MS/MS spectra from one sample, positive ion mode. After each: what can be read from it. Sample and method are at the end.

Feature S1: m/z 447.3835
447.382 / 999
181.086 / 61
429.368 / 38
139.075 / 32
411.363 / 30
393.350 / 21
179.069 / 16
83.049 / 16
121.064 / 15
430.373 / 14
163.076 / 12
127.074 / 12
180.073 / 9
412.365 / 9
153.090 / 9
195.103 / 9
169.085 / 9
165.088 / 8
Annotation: C29H51O3+; most likely C29H50O3 as [M+H]+. No structure assigned. (p = 0.93). Eluted at 15.8 min.
Structure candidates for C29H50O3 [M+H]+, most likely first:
  Cc1c(O)c(C)c2c(c1CO)OC(C)(CCCC(C)CCCC(C)CCCC(C)C)CC2: 0.08
  CC1=C(C)C2=C(CCC(C)(CCCC(C)CCCC(C)CCCC(C)C)O2)C(C)(O)C1=O: 0.05
  something else: 0.87
Annotated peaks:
  83.049 = C5H7O+
  121.064 = C8H9O+
  139.075 = C8H11O2+
  153.090 = C9H13O2+
  163.076 = C10H11O2+
  169.085 = C9H13O3+
  181.086 = C10H13O3+
  393.350 = C29H45+ loss of 3 H2O
  411.363 = C29H47O+ loss of 2 H2O
  447.382 = C29H51O3+ (precursor)

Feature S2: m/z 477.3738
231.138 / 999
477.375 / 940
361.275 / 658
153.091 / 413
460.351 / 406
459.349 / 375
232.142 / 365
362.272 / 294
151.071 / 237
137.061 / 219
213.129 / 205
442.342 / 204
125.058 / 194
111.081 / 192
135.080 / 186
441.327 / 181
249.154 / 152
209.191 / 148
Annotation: Not annotated. Eluted at 15.9 min.

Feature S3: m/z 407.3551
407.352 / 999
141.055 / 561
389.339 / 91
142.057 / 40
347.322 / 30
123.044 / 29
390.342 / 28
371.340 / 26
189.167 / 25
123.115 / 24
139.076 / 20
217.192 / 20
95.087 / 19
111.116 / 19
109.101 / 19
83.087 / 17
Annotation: No confident match or formula. Eluted at 15.6 min.

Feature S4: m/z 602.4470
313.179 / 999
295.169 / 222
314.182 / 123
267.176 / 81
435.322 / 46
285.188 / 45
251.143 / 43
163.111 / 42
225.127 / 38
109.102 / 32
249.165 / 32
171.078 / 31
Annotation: Unknown. Eluted at 14.7 min.

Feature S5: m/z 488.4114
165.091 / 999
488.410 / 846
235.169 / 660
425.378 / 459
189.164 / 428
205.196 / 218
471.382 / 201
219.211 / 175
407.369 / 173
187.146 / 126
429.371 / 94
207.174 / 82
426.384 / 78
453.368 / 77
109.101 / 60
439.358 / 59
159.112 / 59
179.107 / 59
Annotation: Composition C31H54NO3+; not identified further. (p = 0.98). Eluted at 16.6 min.
Annotated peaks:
  109.101 = C8H13+
  165.091 = C10H13O2+
  179.107 = C11H15O2+
  189.164 = C14H21+
  207.174 = C14H23O+
  219.211 = C16H27+
  235.169 = C15H23O2+
  407.369 = C30H47+ loss of CH7NO3
  425.378 = C30H49O+ loss of CH5NO2
  429.371 = C29H49O2+ loss of C2H5NO
  439.358 = C30H47O2+ loss of CH7NO
  471.382 = C31H51O3+ loss of NH3
  488.410 = C31H54NO3+ (precursor)

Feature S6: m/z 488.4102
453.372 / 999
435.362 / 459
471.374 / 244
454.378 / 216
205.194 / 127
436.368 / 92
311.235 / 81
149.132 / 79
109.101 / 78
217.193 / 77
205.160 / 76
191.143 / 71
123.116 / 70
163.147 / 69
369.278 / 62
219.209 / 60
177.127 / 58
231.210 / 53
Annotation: C31H54NO3+; most likely C31H50O3 as [M+NH4]+. No structure assigned. (p = 0.98). Eluted at 14.7 min.
Annotated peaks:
  109.101 = C8H13+
  177.127 = C12H17O+
  191.143 = C13H19O+
  231.210 = C17H27+
  435.362 = C31H47O+ loss of 2 H2O + NH3
  453.372 = C31H49O2+ loss of H2O + NH3

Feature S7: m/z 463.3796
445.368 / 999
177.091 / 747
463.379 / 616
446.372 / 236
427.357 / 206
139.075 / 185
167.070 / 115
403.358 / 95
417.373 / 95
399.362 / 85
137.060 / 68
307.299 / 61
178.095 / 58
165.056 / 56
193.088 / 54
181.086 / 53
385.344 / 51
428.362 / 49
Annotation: C29H51O4+; most likely C29H50O4 as [M+H]+. No structure assigned. (p = 0.85). Eluted at 15.7 min.
Structure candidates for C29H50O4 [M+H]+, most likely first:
  CC1=C(C)C(=O)C2(CCC(C)(O)CCCC(C)CCCC(C)CCCC(C)C)OC2(C)C1=O: 0.12
  Alpha-Tocospiro A, CC(=O)C1(O)C(C)=C(C)C(=O)C12CCC(C)(CCCC(C)CCCC(C)CCCC(C)C)O2: 0.11
  CC1=C(CCC(C)(O)CCCC(C)CCCC(C)CCCC(C)C)C(=O)C2(C)OC2(C)C1=O: 0.11
  CC(=O)C12OC(C)(CCCC(C)CCCC(C)CCCC(C)C)CCC1(O)C(=O)C(C)=C2C: 0.05
  CC1=C2CCC(C)(CCCC(C)CCCC(C)CCCC(C)C)OC23OC3(C)C(C)(O)C1=O: 0.03
  something else: 0.58
Annotated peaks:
  137.060 = C8H9O2+
  139.075 = C8H11O2+
  165.056 = C9H9O3+
  167.070 = C9H11O3+
  177.091 = C11H13O2+
  181.086 = C10H13O3+
  307.299 = C21H39O+ loss of C8H12O3
  399.362 = C28H47O+ loss of CH2O2 + H2O
  403.358 = C27H47O2+ loss of C2H4O2
  417.373 = C28H49O2+ loss of CH2O2
  427.357 = C29H47O2+ loss of 2 H2O
  445.368 = C29H49O3+ loss of H2O
  463.379 = C29H51O4+ (precursor)

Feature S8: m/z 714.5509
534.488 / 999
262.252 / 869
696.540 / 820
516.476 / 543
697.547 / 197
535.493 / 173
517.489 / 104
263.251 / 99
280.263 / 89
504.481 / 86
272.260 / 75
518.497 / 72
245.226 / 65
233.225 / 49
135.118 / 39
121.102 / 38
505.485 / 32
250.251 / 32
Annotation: C40H76NO9+; most likely C40H75NO9 as [M+H]+. No structure assigned. Likely class: Sphingolipids. (p = 0.99). Eluted at 14.6 min.
Annotated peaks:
  245.226 = C18H29+
  262.252 = C18H32N+
  280.263 = C18H34NO+
  516.476 = C34H62NO2+ loss of C6H14O7
  534.488 = C34H64NO3+ loss of C6H12O6
  696.540 = C40H74NO8+ loss of H2O
  697.547 = C40H75NO8+•

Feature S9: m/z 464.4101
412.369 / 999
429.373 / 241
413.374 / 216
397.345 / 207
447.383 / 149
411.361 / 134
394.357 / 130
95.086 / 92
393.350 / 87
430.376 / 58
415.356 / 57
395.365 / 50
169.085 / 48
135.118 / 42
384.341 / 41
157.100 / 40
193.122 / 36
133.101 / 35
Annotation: Composition C29H54NO3+; not identified further. Likely class: Steroids and steroid derivatives. (p = 0.97). Eluted at 15.1 min.
Annotated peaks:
  95.086 = C7H11+
  157.100 = C12H13+
  393.350 = C29H45+ loss of H9NO3
  397.345 = C28H45O+ loss of CH9NO2
  411.361 = C29H47O+ loss of 2 H2O + NH3
  412.369 = C29H48O+•
  415.356 = C28H47O2+ loss of CH7NO
  429.373 = C29H49O2+ loss of H2O + NH3
  447.383 = C29H51O3+ loss of NH3

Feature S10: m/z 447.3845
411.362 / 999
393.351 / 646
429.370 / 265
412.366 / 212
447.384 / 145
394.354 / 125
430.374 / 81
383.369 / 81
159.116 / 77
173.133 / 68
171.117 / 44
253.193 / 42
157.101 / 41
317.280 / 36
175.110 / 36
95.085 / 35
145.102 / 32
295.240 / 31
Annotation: C29H51O3+; most likely C29H50O3 as [M+H]+. No structure assigned. Likely class: Steroids and steroid derivatives. (p = 0.96). Eluted at 14.9 min.
Annotated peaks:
  157.101 = C12H13+
  159.116 = C12H15+
  171.117 = C13H15+
  173.133 = C13H17+
  383.369 = C28H47+ loss of CH2O2 + H2O
  393.351 = C29H45+ loss of 3 H2O
  411.362 = C29H47O+ loss of 2 H2O
  447.384 = C29H51O3+ (precursor)

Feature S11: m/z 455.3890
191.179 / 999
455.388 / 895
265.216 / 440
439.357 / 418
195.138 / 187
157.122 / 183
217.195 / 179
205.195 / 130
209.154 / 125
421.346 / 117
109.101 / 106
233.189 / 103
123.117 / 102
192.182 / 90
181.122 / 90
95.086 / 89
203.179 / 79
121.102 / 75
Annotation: Composition C31H51O2+; not identified further. (p = 0.99). Eluted at 15.7 min.
Annotated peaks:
  95.086 = C7H11+
  109.101 = C8H13+
  157.122 = C9H17O2+
  181.122 = C11H17O2+
  191.179 = C14H23+
  195.138 = C12H19O2+
  203.179 = C15H23+
  205.195 = C15H25+
  209.154 = C13H21O2+
  217.195 = C16H25+
  233.189 = C16H25O+
  265.216 = C17H29O2+ loss of C14H22
  421.346 = C30H45O+ loss of CH6O
  439.357 = C30H47O2+ loss of CH4
  455.388 = C31H51O2+ (precursor)

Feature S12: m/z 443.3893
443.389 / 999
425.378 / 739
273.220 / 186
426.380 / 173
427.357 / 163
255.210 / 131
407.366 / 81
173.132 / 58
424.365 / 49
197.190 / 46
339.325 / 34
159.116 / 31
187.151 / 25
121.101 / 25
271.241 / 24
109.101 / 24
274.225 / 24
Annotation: Composition C30H51O2+; not identified further. (p = 1.00). Eluted at 15.0 min.
Annotated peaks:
  159.116 = C12H15+
  173.132 = C13H17+
  197.190 = C13H25O+
  255.210 = C19H27+ loss of C11H24O2
  273.220 = C19H29O+ loss of C11H22O
  339.325 = C22H43O2+ loss of C8H8
  407.366 = C30H47+ loss of 2 H2O
  425.378 = C30H49O+ loss of H2O
  427.357 = C29H47O2+ loss of CH4
  443.389 = C30H51O2+ (precursor)

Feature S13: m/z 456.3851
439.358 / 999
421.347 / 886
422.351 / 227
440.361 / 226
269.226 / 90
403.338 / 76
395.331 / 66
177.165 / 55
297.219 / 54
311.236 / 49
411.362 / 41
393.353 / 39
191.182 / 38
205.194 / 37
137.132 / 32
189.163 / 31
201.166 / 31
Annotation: C30H50NO2+; most likely C30H46O2 as [M+NH4]+. No structure assigned. (p = 0.92). Eluted at 14.7 min.
Annotated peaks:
  269.226 = C20H29+ loss of C10H21NO2
  311.236 = C22H31O+ loss of C8H19NO
  395.331 = C28H43O+ loss of C2H7NO
  411.362 = C29H47O+ loss of CH3NO
  421.347 = C30H45O+ loss of H2O + NH3
  439.358 = C30H47O2+ loss of NH3

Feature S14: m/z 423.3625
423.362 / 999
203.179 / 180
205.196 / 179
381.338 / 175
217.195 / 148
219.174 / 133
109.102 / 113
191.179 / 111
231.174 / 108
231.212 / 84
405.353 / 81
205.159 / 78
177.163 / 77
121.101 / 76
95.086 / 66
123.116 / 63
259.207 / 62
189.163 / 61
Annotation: Composition C30H47O+; not identified further. Likely class: Prenol lipids. (p = 1.00). Eluted at 16.4 min.
Annotated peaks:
  95.086 = C7H11+
  109.102 = C8H13+
  177.163 = C13H21+
  189.163 = C14H21+
  191.179 = C14H23+
  203.179 = C15H23+
  205.159 = C14H21O+
  205.196 = C15H25+
  217.195 = C16H25+
  219.174 = C15H23O+
  231.174 = C16H23O+ loss of C14H24
  231.212 = C17H27+ loss of C13H20O
  405.353 = C30H45+ loss of H2O
  423.362 = C30H47O+ (precursor)

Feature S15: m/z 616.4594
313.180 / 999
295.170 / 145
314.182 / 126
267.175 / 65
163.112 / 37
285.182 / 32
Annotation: Unassigned. Eluted at 15.7 min.

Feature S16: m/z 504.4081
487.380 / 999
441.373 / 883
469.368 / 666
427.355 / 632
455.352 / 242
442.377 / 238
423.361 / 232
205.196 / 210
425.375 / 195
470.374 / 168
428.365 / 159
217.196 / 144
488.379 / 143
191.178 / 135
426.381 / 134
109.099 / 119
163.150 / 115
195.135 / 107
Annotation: C31H54NO4+; most likely C31H50O4 as [M+NH4]+. No structure assigned. (p = 0.96). Eluted at 14.7 min.
Annotated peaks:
  205.196 = C15H25+
  423.361 = C30H47O+ loss of CH7NO3
  427.355 = C29H47O2+ loss of C2H7NO2
  428.365 = C29H48O2+•
  441.373 = C30H49O2+ loss of CH5NO2
  455.352 = C30H47O3+ loss of CH7NO
  469.368 = C31H49O3+ loss of H2O + NH3
  470.374 = C31H50O3+•
  487.380 = C31H51O4+ loss of NH3

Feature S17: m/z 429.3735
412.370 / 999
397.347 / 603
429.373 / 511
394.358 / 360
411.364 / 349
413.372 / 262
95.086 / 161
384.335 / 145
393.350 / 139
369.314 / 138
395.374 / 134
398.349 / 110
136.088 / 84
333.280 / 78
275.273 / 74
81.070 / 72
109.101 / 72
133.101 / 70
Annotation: Composition C29H49O2+; not identified further. Likely class: Steroids and steroid derivatives. (p = 1.00). Eluted at 15.1 min.
Annotated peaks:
  81.070 = C6H9+
  95.086 = C7H11+
  109.101 = C8H13+
  275.273 = C20H35+ loss of C9H14O2
  333.280 = C22H37O2+ loss of C7H12
  369.314 = C26H41O+ loss of C3H8O
  393.350 = C29H45+ loss of 2 H2O
  394.358 = C29H46+•
  397.347 = C28H45O+ loss of CH4O
  411.364 = C29H47O+ loss of H2O
  412.370 = C29H48O+•
  429.373 = C29H49O2+ (precursor)

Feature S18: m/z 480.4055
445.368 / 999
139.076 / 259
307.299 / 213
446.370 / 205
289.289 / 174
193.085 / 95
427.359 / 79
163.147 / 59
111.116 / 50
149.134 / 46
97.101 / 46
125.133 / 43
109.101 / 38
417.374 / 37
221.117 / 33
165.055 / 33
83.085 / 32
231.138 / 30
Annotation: C29H54NO4+; most likely C29H50O4 as [M+NH4]+. No structure assigned. (p = 0.91). Eluted at 15.6 min.
Annotated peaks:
  97.101 = C7H13+
  111.116 = C8H15+
  125.133 = C9H17+
  139.076 = C8H11O2+
  193.085 = C11H13O3+
  289.289 = C21H37+ loss of C8H17NO4
  307.299 = C21H39O+ loss of C8H15NO3
  427.359 = C29H47O2+ loss of 2 H2O + NH3
  445.368 = C29H49O3+ loss of H2O + NH3

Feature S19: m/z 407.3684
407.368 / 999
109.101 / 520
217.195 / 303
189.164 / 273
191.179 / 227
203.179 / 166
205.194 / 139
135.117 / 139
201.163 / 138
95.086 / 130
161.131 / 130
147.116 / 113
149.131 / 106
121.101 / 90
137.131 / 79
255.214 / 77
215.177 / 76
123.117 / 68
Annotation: Composition C30H47+; not identified further. Possibly formed in the source. (p = 0.96). Eluted at 16.4 min.
Annotated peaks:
  95.086 = C7H11+
  109.101 = C8H13+
  189.164 = C14H21+
  191.179 = C14H23+
  201.163 = C15H21+
  203.179 = C15H23+
  217.195 = C16H25+ loss of C14H22
  407.368 = C30H47+ (precursor)

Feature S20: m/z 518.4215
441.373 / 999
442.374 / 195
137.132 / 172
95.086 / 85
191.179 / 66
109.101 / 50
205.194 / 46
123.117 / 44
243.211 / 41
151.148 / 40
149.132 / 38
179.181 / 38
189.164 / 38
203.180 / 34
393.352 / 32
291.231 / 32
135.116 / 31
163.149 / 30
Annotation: Composition C32H56NO4+; not identified further. (p = 1.00). Eluted at 15.0 min.
Annotated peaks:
  95.086 = C7H11+
  109.101 = C8H13+
  137.132 = C10H17+
  191.179 = C14H23+
  243.211 = C18H27+
  441.373 = C30H49O2+ loss of C2H7NO2

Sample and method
Source given for the study: eudicotyledons
Instrument: Maxis II q-TOF
Preparation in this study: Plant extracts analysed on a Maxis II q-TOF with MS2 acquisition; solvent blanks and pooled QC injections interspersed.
Project: Various plant parts
